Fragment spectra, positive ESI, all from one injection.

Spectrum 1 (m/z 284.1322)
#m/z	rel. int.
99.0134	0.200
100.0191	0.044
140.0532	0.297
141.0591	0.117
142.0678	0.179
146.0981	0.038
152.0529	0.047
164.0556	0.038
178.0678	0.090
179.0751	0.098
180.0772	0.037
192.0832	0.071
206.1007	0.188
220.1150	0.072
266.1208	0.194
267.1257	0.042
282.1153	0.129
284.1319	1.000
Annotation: C14H22NO3S+; most likely C14H21NO3S as [M+H]+. No structure assigned. Confidence 0.92. Eluted at 108 s.
Peak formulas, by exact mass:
284.1319: precursor
266.1208: C14H20NO2S+ (H2O lost)
220.1150: C13H18NS+ (CH2O2 + H2O lost)
206.1007: C12H16NS+ (C2H6O3 lost)
192.0832: C11H14NS+ (C3H8O3 lost)
179.0751: C10H13NS+•
142.0678: C7H12NS+ (C7H10O3 lost)

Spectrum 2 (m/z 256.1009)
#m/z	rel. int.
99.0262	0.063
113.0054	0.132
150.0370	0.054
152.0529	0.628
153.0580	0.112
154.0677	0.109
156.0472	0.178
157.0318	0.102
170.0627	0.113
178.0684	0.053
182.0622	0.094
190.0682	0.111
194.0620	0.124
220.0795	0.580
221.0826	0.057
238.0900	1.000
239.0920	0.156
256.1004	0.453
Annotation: The ion is C12H18NO3S+. Confidence 0.99. Eluted at 156 s.
Peak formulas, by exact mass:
256.1004: precursor
238.0900: C12H16NO2S+ (H2O lost)
220.0795: C12H14NOS+ (2 H2O lost)
194.0620: C10H12NOS+ (C2H6O2 lost)
190.0682: C11H12NS+ (CH6O3 lost)
182.0622: C9H12NOS+ (C3H6O2 lost)
170.0627: C8H12NOS+ (C4H6O2 lost)
157.0318: C7H9O2S+ (C5H9NO lost)
156.0472: C7H10NOS+ (C5H8O2 lost)
150.0370: C8H8NS+ (C4H10O3 lost)
113.0054: C5H5OS+ (C7H13NO2 lost)
99.0262: C5H7S+ (C7H11NO3 lost)

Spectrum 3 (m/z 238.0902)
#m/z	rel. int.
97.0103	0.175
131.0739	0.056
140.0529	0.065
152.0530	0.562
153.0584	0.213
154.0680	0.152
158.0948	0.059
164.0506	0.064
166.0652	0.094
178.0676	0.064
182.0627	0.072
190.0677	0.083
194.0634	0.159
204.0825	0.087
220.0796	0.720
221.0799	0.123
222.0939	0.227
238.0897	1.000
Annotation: The ion is C12H16NO2S+. Confidence 0.98. Eluted at 159 s.
Peak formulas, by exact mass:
238.0897: precursor
220.0796: C12H14NOS+ (H2O lost)
194.0634: C10H12NOS+ (C2H4O lost)
190.0677: C11H12NS+ (CH4O2 lost)
182.0627: C9H12NOS+ (C3H4O lost)
97.0103: C5H5S+ (C7H11NO2 lost)

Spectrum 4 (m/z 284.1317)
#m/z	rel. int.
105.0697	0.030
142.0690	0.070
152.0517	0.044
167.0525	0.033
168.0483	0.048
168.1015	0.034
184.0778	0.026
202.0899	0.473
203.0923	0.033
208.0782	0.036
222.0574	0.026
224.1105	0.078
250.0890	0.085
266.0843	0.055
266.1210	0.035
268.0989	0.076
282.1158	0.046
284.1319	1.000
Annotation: C14H22NO3S+; most likely C14H21NO3S as [M+H]+. No structure assigned. Confidence 0.83. Eluted at 166 s.
Peak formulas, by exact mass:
284.1319: precursor
268.0989: C13H18NO3S+ (CH4 lost)
266.1210: C14H20NO2S+ (H2O lost)
250.0890: C13H16NO2S+ (CH6O lost)
222.0574: C11H12NO2S+ (C3H10O lost)
202.0899: C9H16NO2S+ (C5H6O lost)
184.0778: C9H14NOS+ (C5H8O2 lost)
168.1015: C9H14NO2+ (C5H8OS lost)
167.0525: C9H11OS+ (C5H11NO2 lost)
142.0690: C7H12NS+ (C7H10O3 lost)
105.0697: C8H9+ (C6H13NO3S lost)

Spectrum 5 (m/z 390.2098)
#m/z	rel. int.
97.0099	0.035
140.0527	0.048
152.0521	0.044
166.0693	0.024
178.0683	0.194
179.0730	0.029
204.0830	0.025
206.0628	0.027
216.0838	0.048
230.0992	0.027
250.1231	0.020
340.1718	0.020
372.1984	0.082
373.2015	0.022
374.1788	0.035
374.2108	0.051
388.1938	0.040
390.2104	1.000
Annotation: The ion is C22H32NO3S+. Confidence 0.91. Eluted at 167 s.
Peak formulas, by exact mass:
390.2104: precursor
374.1788: C21H28NO3S+ (CH4 lost)
372.1984: C22H30NO2S+ (H2O lost)
340.1718: C21H26NOS+ (CH6O2 lost)
230.0992: C14H16NS+ (C8H16O3 lost)
216.0838: C13H14NS+ (C9H18O3 lost)
206.0628: C11H12NOS+ (C11H20O2 lost)
204.0830: C12H14NS+ (C10H18O3 lost)
97.0099: C5H5S+

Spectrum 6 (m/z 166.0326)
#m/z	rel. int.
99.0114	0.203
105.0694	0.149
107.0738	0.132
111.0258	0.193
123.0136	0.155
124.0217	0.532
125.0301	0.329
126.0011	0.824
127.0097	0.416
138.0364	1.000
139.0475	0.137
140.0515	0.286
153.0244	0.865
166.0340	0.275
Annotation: Best ion formula, uncertain: C8H8NOS+. Confidence 0.51. Eluted at 170 s.
Peak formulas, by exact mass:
166.0340: precursor
153.0244: C7H7NOS+•
126.0011: C5H4NOS+ (C3H4 lost)
125.0301: C6H7NS+•
124.0217: C6H6NS+ (C2H2O lost)
123.0136: C6H5NS+•
111.0258: C6H7S+ (C2HNO lost)

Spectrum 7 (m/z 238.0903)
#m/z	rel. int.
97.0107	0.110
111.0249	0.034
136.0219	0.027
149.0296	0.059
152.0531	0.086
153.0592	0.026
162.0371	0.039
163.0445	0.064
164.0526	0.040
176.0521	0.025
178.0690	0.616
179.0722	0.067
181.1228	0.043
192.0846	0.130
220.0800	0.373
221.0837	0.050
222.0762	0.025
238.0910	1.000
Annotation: The ion is C12H16NO2S+. Confidence 1.00. Eluted at 194 s.
Peak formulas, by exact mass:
238.0910: precursor
220.0800: C12H14NOS+ (H2O lost)
192.0846: C11H14NS+ (CH2O2 lost)
176.0521: C10H10NS+ (C2H6O2 lost)
164.0526: C9H10NS+ (C3H6O2 lost)
163.0445: C9H9NS+•
162.0371: C9H8NS+ (C3H8O2 lost)
136.0219: C7H6NS+ (C5H10O2 lost)
97.0107: C5H5S+ (C7H11NO2 lost)

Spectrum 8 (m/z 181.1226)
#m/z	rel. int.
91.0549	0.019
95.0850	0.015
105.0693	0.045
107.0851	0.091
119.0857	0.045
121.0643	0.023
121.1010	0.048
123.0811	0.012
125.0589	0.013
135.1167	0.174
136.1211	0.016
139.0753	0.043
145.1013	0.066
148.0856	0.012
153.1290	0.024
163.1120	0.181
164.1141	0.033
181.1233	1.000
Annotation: [M+H]+ of C11H16O2. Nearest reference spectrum Dihydroactinidiolide, CC1(C)CCCC2(C)OC(=O)C=C12; the fit is partial, so an isomer is as likely. Compound class: Organoheterocyclic compounds > Benzofurans. Eluted at 196 s.
Peak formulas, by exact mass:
181.1233: precursor
163.1120: C11H15O+ (H2O lost)
145.1013: C11H13+ (2 H2O lost)
139.0753: C8H11O2+ (C3H6 lost)
135.1167: C10H15+ (CH2O2 lost)
125.0589: C7H9O2+ (C4H8 lost)
123.0811: C8H11O+ (C3H6O lost)
121.1010: C9H13+ (C2H4O2 lost)
121.0643: C8H9O+ (C3H8O lost)
119.0857: C9H11+ (C2H6O2 lost)
107.0851: C8H11+ (C3H6O2 lost)
105.0693: C8H9+ (C3H8O2 lost)
95.0850: C7H11+ (C4H6O2 lost)
91.0549: C7H7+ (C4H10O2 lost)

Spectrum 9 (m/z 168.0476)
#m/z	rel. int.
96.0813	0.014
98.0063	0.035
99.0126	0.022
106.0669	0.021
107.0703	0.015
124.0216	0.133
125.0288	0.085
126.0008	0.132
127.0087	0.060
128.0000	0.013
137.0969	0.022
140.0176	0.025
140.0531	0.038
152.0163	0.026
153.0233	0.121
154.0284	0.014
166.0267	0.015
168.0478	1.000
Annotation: The ion is C8H10NOS+. Likely class: Azoles. Confidence 1.00. Eluted at 197 s.
Peak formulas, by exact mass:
153.0233: C7H7NOS+•
152.0163: C7H6NOS+ (CH4 lost)
127.0087: C5H5NOS+•
126.0008: C5H4NOS+ (C3H6 lost)
125.0288: C6H7NS+•
124.0216: C6H6NS+ (C2H4O lost)
98.0063: C4H4NS+ (C4H6O lost)
96.0813: C6H10N+ (C2OS lost)

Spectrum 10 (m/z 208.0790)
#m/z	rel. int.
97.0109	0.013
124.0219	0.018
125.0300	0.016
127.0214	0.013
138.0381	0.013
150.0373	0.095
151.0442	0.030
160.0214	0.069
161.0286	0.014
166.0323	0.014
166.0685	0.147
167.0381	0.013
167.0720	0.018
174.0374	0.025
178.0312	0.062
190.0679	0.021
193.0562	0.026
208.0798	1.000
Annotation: The ion is C11H14NOS+. Confidence 0.98. Eluted at 201 s.
Peak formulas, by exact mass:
193.0562: C10H11NOS+•
190.0679: C11H12NS+ (H2O lost)
178.0312: C9H8NOS+ (C2H6 lost)
174.0374: C10H8NS+ (CH6O lost)
166.0323: C8H8NOS+ (C3H6 lost)
160.0214: C9H6NS+ (C2H8O lost)
151.0442: C8H9NS+•
150.0373: C8H8NS+ (C3H6O lost)
127.0214: C6H7OS+ (C5H7N lost)
125.0300: C6H7NS+•
124.0219: C6H6NS+ (C5H8O lost)
97.0109: C5H5S+ (C6H9NO lost)

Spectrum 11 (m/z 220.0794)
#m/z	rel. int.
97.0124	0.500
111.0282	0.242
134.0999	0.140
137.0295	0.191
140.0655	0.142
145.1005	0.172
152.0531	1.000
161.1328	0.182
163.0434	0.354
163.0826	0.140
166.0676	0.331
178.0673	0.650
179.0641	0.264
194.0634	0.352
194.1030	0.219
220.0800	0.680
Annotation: The ion is C12H14NOS+. This ion alone may not settle the call. Confidence 0.95. Eluted at 207 s.
Peak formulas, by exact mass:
220.0800: precursor
194.0634: C10H12NOS+ (C2H2 lost)
145.1005: C11H13+ (CHNOS lost)
137.0295: C7H7NS+•

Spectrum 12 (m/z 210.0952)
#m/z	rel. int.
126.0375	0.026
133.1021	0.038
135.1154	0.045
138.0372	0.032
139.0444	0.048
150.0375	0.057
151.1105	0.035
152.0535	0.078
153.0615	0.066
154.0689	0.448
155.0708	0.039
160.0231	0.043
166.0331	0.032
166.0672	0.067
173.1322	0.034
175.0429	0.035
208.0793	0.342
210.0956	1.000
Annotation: Best ion formula, uncertain: C11H16NOS+. Confidence 0.64. Eluted at 220 s.
Peak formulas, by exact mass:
210.0956: precursor
166.0331: C8H8NOS+ (C3H8 lost)
150.0375: C8H8NS+ (C3H8O lost)
139.0444: C7H9NS+•
133.1021: C10H13+ (CH3NOS lost)
126.0375: C6H8NS+ (C5H8O lost)

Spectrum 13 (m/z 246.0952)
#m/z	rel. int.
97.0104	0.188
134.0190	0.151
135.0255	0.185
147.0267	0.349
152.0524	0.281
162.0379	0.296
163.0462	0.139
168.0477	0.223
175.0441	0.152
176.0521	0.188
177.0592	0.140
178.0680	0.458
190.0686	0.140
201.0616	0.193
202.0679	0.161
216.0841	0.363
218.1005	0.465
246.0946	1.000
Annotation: Best ion formula, uncertain: C14H16NOS+. Confidence 0.72. Eluted at 248 s.
Peak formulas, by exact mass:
246.0946: precursor
218.1005: C13H16NS+ (CO lost)
216.0841: C13H14NS+ (CH2O lost)
202.0679: C12H12NS+ (C2H4O lost)
201.0616: C12H11NS+•
190.0686: C11H12NS+ (C3H4O lost)
176.0521: C10H10NS+ (C4H6O lost)
175.0441: C10H9NS+•
162.0379: C9H8NS+ (C5H8O lost)
147.0267: C9H7S+ (C5H9NO lost)
135.0255: C8H7S+ (C6H9NO lost)
134.0190: C8H6S+•
97.0104: C5H5S+ (C9H11NO lost)

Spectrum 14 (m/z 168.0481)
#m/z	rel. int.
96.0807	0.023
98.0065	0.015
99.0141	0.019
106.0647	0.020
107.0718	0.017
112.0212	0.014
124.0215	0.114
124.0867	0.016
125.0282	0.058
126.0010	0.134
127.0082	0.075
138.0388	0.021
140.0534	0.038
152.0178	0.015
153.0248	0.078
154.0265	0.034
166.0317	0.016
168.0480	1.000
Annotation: The ion is C8H10NOS+. Likely class: Azoles. Confidence 1.00. Eluted at 257 s.
Peak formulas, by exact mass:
153.0248: C7H7NOS+•
127.0082: C5H5NOS+•
126.0010: C5H4NOS+ (C3H6 lost)
125.0282: C6H7NS+•
124.0215: C6H6NS+ (C2H4O lost)
112.0212: C5H6NS+ (C3H4O lost)
107.0718: C7H9N+•
106.0647: C7H8N+ (CH2OS lost)
98.0065: C4H4NS+ (C4H6O lost)
96.0807: C6H10N+ (C2OS lost)

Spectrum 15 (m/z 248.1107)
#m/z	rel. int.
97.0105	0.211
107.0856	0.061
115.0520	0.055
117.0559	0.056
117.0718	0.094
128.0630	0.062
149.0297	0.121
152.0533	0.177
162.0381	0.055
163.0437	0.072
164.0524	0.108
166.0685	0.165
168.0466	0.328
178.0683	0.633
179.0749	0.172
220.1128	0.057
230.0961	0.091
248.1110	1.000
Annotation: Best ion formula, uncertain: C14H18NOS+. Confidence 0.84. Eluted at 273 s.
Peak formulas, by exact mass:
248.1110: precursor
164.0524: C9H10NS+ (C5H8O lost)
162.0381: C9H8NS+ (C5H10O lost)
149.0297: C8H7NS+•
107.0856: C8H11+ (C6H7NOS lost)
97.0105: C5H5S+ (C9H13NO lost)

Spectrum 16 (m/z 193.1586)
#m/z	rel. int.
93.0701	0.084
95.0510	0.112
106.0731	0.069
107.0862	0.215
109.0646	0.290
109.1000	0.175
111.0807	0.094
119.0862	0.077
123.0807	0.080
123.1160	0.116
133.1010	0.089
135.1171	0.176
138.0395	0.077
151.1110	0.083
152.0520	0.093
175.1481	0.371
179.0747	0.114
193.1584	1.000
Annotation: The ion is C13H21O+. Confidence 1.00. Eluted at 298 s.
Peak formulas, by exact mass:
193.1584: precursor
175.1481: C13H19+ (H2O lost)
151.1110: C10H15O+ (C3H6 lost)
135.1171: C10H15+ (C3H6O lost)
133.1010: C10H13+ (C3H8O lost)
123.1160: C9H15+ (C4H6O lost)
123.0807: C8H11O+ (C5H10 lost)
119.0862: C9H11+ (C4H10O lost)
111.0807: C7H11O+ (C6H10 lost)
109.1000: C8H13+ (C5H8O lost)
109.0646: C7H9O+ (C6H12 lost)
107.0862: C8H11+ (C5H10O lost)
93.0701: C7H9+ (C6H12O lost)

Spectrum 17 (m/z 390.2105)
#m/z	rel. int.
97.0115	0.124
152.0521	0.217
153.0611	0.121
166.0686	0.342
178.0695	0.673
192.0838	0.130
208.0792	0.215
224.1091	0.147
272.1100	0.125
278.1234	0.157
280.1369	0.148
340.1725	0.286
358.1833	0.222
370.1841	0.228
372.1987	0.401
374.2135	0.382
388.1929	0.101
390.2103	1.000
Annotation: The ion is C22H32NO3S+. Confidence 0.91. Eluted at 342 s.
Peak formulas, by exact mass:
390.2103: precursor
372.1987: C22H30NO2S+ (H2O lost)
358.1833: C21H28NO2S+ (CH4O lost)
340.1725: C21H26NOS+ (CH6O2 lost)
280.1369: C15H22NO2S+ (C7H10O lost)
272.1100: C16H18NOS+ (C6H14O2 lost)
192.0838: C11H14NS+ (C11H18O3 lost)
97.0115: C5H5S+

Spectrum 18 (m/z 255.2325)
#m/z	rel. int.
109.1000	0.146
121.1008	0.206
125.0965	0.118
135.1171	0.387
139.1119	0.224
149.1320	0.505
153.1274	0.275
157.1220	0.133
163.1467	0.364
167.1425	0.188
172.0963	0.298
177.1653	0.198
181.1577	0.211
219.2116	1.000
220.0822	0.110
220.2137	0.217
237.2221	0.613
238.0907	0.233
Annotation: The ion is C16H31O2+. Confidence 1.00. Eluted at 468 s.
Peak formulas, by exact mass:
237.2221: C16H29O+ (H2O lost)
219.2116: C16H27+ (2 H2O lost)
181.1577: C12H21O+ (C4H10O lost)
167.1425: C11H19O+ (C5H12O lost)
157.1220: C9H17O2+ (C7H14 lost)
153.1274: C10H17O+ (C6H14O lost)
139.1119: C9H15O+ (C7H16O lost)
135.1171: C10H15+ (C6H16O2 lost)
125.0965: C8H13O+ (C8H18O lost)
121.1008: C9H13+ (C7H18O2 lost)
109.1000: C8H13+ (C8H18O2 lost)

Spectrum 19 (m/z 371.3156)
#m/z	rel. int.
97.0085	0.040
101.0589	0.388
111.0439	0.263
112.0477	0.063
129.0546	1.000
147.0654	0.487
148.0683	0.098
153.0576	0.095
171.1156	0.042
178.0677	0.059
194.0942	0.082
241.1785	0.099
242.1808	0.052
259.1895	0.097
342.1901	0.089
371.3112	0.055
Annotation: Level 3: C22H42O4 | [M+H]+ | Di(2-ethylhexyl) adipate or isomer | CCCCC(CC)COC(=O)CCCCC(=O)OCC(CC)CCCC. Compound class: Lipids and lipid-like molecules / Fatty Acyls. Eluted at 597 s.
Peak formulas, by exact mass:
371.3112: precursor
259.1895: C14H27O4+ (C8H16 lost)
241.1785: C14H25O3+ (C8H18O lost)
147.0654: C6H11O4+
129.0546: C6H9O3+
111.0439: C6H7O2+
101.0589: C5H9O2+

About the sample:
Sample origin: Cyanobacteria
Acquired on: maXis
Title: Cyanobacteria Plate 32 33 34
Accession: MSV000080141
